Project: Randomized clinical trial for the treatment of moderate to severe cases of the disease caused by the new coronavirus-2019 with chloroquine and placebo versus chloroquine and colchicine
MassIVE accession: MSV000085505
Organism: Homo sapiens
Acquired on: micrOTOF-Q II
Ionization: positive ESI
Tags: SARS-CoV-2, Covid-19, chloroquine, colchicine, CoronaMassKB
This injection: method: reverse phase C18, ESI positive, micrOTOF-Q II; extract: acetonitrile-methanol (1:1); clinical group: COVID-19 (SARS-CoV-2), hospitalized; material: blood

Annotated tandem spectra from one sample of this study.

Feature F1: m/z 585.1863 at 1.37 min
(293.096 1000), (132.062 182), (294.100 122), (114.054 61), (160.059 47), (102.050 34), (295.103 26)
Composition C20H33N4O16+; not identified further. Likely class: Carboxylic acids and derivatives.
Peaks: 114.054 C5H8NO2+; 293.096 C10H17N2O8+

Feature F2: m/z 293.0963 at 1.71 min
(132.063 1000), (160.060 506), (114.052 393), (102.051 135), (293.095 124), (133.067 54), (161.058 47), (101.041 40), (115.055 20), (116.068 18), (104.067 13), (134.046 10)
Putatively EDTA (C10H16N2O8, [M+H]+): O=C(O)CN(CCN(CC(=O)O)CC(=O)O)CC(=O)O. Compound class: Organic acids and derivatives / Carboxylic acids and derivatives.
Peaks: 160.060 C6H10NO4+ from *CCN(CC(=O)O)CC(=O)O; 293.095 C10H17N2O8+ (precursor)

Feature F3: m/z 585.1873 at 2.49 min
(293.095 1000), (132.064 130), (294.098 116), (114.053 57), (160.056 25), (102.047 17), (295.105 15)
Composition C20H33N4O16+; not identified further. Likely class: Carboxylic acids and derivatives.

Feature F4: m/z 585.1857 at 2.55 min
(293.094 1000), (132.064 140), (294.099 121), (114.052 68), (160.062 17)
Composition C20H33N4O16+; not identified further. Likely class: Carboxylic acids and derivatives.

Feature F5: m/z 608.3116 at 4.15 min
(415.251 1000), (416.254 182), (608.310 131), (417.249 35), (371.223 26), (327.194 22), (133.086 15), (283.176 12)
Ion C24H50NO16+, likely [M+NH4]+ of C24H46O16; structure open.
Peaks: 415.251 C18H39O10+; 608.310 C24H50NO16+ (precursor)
Possible structures for C24H46O16 [M+NH4]+ (probability): O=C(O)C1OC(OCCOCCOCCOCCOCCOCCOCCOCCOCCO)C(O)C(O)C1O (in silico): 0.19; something else: 0.81

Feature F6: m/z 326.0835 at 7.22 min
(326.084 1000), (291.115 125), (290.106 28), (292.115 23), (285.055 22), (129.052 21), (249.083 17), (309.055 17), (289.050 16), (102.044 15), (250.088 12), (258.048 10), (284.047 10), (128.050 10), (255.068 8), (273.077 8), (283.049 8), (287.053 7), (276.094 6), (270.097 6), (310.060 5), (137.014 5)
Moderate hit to Midazolam, Cc1ncc2n1-c1ccc(Cl)cc1C(c1ccccc1F)=NC2; C18H13ClFN3 as [M+H]+. The formula is firmer than the structure.
Peaks: 249.083 C16H10FN2+ (C2H4ClN lost); 258.048 C15H10ClFN+ (C3H4N2 lost); 285.055 C16H11ClFN2+ (C2H3N lost); 290.106 C18H13FN3+ (HCl lost); 309.055 C18H11ClFN2+ (NH3 lost); 326.084 C18H14ClFN3+ (precursor)

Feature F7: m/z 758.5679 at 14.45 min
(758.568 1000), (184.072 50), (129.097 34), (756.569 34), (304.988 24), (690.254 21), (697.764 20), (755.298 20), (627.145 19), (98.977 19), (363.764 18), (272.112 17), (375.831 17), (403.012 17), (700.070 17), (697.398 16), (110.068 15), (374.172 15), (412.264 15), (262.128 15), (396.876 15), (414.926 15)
phosphatidylcholine; PC 34:2; C42H80NO8P; [M+H]+.
Peaks: 184.072 C5H15NO4P+; 758.568 C42H81NO8P+ (precursor)

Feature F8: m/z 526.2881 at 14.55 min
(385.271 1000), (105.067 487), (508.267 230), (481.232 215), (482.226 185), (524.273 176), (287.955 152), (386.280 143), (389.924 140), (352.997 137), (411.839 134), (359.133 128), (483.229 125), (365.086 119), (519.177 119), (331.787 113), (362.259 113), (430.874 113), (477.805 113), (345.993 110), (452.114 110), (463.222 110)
[M+H]+ of LPE 22:6, C27H44NO7P (rule-based lipid annotation). The chain is known only by its carbons and double bonds.
Peaks: 385.271 C25H37O3+; 386.280 C21H41NO3P+; 463.222 C25H36O6P+ (C2H9NO lost); 481.232 C25H38O7P+ (C2H7N lost); 482.226 C24H37NO7P+ (C3H8 lost)

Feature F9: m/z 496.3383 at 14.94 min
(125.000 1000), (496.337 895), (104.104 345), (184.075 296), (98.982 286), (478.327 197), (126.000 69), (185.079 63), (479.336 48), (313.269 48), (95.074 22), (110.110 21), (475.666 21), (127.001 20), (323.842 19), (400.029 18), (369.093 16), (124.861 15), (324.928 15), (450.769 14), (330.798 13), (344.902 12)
Composition C24H51NO7P+; not identified further. Likely class: Glycerophospholipids.
Peaks: 125.000 C2H6O4P+; 184.075 C12H10NO+; 478.327 C24H49NO6P+ (H2O lost); 496.337 C24H51NO7P+ (precursor)

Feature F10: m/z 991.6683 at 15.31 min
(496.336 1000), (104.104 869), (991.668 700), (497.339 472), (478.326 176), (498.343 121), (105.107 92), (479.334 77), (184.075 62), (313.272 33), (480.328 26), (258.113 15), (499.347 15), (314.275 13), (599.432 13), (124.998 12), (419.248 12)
Composition C48H101N2O14P2+; not identified further. Likely class: Glycerophospholipids.
Peaks: 184.075 C12H10NO+; 991.668 C48H101N2O14P2+ (precursor)

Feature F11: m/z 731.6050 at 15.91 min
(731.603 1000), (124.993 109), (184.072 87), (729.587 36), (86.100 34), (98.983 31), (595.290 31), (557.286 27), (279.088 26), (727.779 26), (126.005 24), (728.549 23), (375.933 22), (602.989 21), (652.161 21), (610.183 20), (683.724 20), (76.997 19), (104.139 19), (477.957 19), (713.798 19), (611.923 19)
Lipid: SM 36:1;O2 (C41H83N2O6P, [M+H]+).
Peaks: 98.983 H4O4P+; 184.072 C5H15NO4P+; 731.603 C41H84N2O6P+ (precursor)

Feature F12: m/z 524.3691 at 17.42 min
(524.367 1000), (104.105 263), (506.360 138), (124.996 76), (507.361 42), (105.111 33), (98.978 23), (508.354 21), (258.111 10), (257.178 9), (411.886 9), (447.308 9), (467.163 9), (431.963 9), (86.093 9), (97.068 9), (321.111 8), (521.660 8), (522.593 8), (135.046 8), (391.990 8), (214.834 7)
Composition C26H55NO7P+; not identified further. Likely class: Glycerophospholipids.
Peaks: 104.105 C5H14NO+; 506.360 C26H53NO6P+ (H2O lost); 524.367 C26H55NO7P+ (precursor)

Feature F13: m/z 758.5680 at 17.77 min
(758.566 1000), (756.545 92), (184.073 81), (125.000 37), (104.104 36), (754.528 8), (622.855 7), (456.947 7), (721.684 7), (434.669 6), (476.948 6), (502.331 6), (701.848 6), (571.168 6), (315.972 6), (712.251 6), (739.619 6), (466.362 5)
PC 34:2, C42H80NO8P, [M+H]+; phosphatidylcholine by its class-specific fragments.
Peaks: 125.000 C2H6O4P+; 184.073 C5H15NO4P+; 466.362 C24H53NO5P+; 758.566 C42H81NO8P+ (precursor)

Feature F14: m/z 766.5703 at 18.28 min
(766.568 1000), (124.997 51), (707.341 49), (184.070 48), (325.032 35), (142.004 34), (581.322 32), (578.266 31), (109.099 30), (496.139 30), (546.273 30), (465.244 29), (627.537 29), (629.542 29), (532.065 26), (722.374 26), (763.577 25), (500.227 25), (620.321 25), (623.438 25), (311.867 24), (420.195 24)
Level 3: PC O-36:5 | C44H80NO7P | [M+H]+.
Peaks: 109.099 C8H13+; 623.438 C36H64O6P+; 627.537 C41H71O4+; 766.568 C44H81NO7P+ (precursor)

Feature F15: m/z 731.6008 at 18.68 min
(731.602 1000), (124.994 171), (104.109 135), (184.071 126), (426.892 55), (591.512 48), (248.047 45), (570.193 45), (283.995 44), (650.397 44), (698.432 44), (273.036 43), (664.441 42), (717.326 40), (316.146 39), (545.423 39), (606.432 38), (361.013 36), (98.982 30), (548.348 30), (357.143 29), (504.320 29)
Lipid: SM 36:1;O2 (C41H83N2O6P, [M+H]+).
Peaks: 184.071 C5H15NO4P+; 591.512 C34H72O5P+; 731.602 C41H84N2O6P+ (precursor)

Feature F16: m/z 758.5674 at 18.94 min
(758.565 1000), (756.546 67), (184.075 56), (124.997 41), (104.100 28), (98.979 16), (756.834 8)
Lipid: PC 34:2 (C42H80NO8P, [M+H]+).
Peaks: 184.075 C12H10NO+; 758.565 C42H81NO8P+ (precursor)

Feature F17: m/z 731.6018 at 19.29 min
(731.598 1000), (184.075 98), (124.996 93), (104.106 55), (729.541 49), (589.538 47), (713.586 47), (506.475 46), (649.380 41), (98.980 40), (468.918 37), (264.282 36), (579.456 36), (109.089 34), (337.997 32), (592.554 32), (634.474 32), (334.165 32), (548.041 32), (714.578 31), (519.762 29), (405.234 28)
Level 3: SM 36:1;O2 | C41H83N2O6P | [M+H]+.
Peaks: 104.106 C5H14NO+; 184.075 C12H10NO+; 713.586 C41H82N2O5P+ (H2O lost); 714.578 C41H81NO6P+ (NH3 lost); 731.598 C41H84N2O6P+ (precursor)

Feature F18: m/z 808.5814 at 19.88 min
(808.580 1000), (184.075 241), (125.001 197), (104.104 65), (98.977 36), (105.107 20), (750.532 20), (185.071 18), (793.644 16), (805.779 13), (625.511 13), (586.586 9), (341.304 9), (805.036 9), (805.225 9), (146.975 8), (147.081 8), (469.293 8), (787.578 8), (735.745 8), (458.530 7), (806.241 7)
[M+H]+ of PC 38:5, C46H82NO8P (rule-based lipid annotation). Sum composition; the individual chains are not resolved.

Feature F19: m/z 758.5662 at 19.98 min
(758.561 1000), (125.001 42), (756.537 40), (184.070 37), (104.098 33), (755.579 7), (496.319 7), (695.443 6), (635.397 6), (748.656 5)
Fragments are those of a phosphatidylcholine. Mass fits PC 34:2, C42H80NO8P, as [M+H]+. Only the total of carbons and double bonds is known.

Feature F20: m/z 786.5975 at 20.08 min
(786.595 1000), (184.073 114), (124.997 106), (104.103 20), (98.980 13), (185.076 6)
Level 3: PC 36:2 | C44H84NO8P | [M+H]+.
